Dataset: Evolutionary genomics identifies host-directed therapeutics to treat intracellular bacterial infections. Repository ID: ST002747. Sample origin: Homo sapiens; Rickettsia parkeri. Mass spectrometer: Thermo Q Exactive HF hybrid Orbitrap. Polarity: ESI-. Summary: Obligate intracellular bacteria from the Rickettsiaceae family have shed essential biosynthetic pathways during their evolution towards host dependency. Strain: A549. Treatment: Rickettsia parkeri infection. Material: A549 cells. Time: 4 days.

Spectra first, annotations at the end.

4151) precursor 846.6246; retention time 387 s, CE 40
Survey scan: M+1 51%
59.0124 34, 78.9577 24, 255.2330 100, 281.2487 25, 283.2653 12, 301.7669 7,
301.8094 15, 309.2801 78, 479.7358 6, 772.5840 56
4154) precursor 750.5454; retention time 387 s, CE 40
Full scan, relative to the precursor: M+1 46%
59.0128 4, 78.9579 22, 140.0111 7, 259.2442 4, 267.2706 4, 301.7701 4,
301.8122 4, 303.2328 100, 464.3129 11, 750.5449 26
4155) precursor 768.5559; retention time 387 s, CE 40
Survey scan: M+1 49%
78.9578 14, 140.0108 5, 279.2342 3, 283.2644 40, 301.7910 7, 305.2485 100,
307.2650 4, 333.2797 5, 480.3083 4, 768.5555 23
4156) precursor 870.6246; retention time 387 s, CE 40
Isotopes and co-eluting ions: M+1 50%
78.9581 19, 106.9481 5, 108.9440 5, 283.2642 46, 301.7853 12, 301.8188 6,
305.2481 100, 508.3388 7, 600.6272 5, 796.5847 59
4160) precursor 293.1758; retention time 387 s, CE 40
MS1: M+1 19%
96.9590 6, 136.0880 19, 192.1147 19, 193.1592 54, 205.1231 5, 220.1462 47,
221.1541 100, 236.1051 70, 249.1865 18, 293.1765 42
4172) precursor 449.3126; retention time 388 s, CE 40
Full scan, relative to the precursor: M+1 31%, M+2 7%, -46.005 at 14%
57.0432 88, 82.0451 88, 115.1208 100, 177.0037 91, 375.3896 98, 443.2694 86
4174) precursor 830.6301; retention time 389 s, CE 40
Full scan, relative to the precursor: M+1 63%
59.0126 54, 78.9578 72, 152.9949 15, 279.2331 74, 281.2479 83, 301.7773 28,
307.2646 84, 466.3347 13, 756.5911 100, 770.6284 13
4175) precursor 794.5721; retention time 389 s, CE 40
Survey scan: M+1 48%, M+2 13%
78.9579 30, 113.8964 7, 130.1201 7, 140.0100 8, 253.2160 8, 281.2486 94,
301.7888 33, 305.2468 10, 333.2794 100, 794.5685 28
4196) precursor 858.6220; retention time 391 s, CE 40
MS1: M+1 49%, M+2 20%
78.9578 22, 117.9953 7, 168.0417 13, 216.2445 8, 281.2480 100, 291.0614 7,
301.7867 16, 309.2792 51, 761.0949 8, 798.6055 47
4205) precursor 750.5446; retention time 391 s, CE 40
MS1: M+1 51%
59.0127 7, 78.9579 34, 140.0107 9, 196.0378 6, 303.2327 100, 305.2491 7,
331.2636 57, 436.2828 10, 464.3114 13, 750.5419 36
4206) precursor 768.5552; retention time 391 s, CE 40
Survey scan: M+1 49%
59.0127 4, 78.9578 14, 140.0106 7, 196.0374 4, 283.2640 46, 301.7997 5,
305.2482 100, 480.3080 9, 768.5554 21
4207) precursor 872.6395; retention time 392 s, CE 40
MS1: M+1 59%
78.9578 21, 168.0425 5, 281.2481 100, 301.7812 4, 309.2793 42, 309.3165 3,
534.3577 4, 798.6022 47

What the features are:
4151 (846.6246): Head-group and chain ions give phosphatidylcholine: PC 16:0_20:1, C44H86NO8P, [M+CH3COO]-.
Annotated peaks: 255.2330 = C16H31O2-; 281.2487 = C18H33O2-; 309.2801 = C20H37O2-; 772.5840 = C43H83NO8P- (C3H6O2 lost)
4154 (750.5454): C43H77NO7P-; most likely C43H78NO7P as [M-H]-. No structure assigned.
Annotated peaks: 140.0111 = C2H7NO4P-; 303.2328 = C20H31O2-; 464.3129 = C23H47NO6P-; 750.5449 = C43H77NO7P- precursor
4155 (768.5559): PE 18:0_20:3, C43H80NO8P, [M-H]-; phosphatidylethanolamine by its class-specific fragments.
Annotated peaks: 140.0108 = C2H7NO4P-; 283.2644 = C18H35O2-; 305.2485 = C20H33O2-; 333.2797 = C22H37O2-; 768.5555 = C43H79NO8P- precursor
4156 (870.6246): Lipid: PC 18:0_20:3 (C46H86NO8P, [M+CH3COO]-). Chain lengths come from the fragments; sn-positions and double-bond positions are open.
Annotated peaks: 78.9581 = O3P-; 283.2642 = C18H35O2-; 305.2481 = C20H33O2-; 508.3388 = C25H51NO7P-; 796.5847 = C45H83NO8P- (C3H6O2 lost)
4160 (293.1758): Level 4: C17H25O4-.
Annotated peaks: 192.1147 = C12H16O2-•; 193.1592 = C13H21O- (C4H4O3 lost); 205.1231 = C13H17O2- (C4H8O2 lost); 220.1462 = C14H20O2-•; 221.1541 = C14H21O2- (C3H4O2 lost); 236.1051 = C13H16O4-•; 249.1865 = C16H25O2- (CO2 lost); 293.1765 = C17H25O4- precursor
4172 (449.3126): No annotation.
4174 (830.6301): C46H89NO9P-; most likely C44H86NO7P as [M+CH3COO]-. No structure assigned.
Annotated peaks: 152.9949 = C3H6O5P-; 279.2331 = C18H31O2-; 281.2479 = C18H33O2-; 307.2646 = C20H35O2-; 756.5911 = C43H83NO7P- (C3H6O2 lost)
4175 (794.5721): Lipid PE 40:4 (C45H82NO8P, [M-H]-); chains and positions are not fixed.
Annotated peaks: 253.2160 = C16H29O2-; 281.2486 = C18H33O2-; 333.2794 = C22H37O2-; 794.5685 = C45H81NO8P- precursor
4196 (858.6220): Level 3: PC 18:1_20:1 | C46H88NO8P | [M+HCOO]-.
Annotated peaks: 168.0417 = C8H8O4-•; 281.2480 = C18H33O2-; 309.2792 = C20H37O2-
4205 (750.5446): C43H77NO7P-; most likely C43H78NO7P as [M-H]-. No structure assigned. Class: Glycerophospholipids.
Annotated peaks: 140.0107 = C2H7NO4P-; 196.0378 = C5H11NO5P-; 303.2327 = C20H31O2-; 305.2491 = C20H33O2-; 331.2636 = C22H35O2-; 436.2828 = C21H43NO6P-; 750.5419 = C43H77NO7P- precursor
4206 (768.5552): phosphatidylethanolamine; PE 18:0_20:3; C43H80NO8P; [M-H]-.
Annotated peaks: 283.2640 = C18H35O2-; 305.2482 = C20H33O2-; 480.3080 = C23H47NO7P-; 768.5554 = C43H79NO8P- precursor
4207 (872.6395): [M+CH3COO]- of PC 18:1_20:1, C46H88NO8P (rule-based lipid annotation). Double-bond positions are not determined.
Annotated peaks: 168.0425 = C4H11NO4P-; 281.2481 = C18H33O2-; 309.2793 = C20H37O2-; 798.6022 = C45H85NO8P- (C3H6O2 lost)
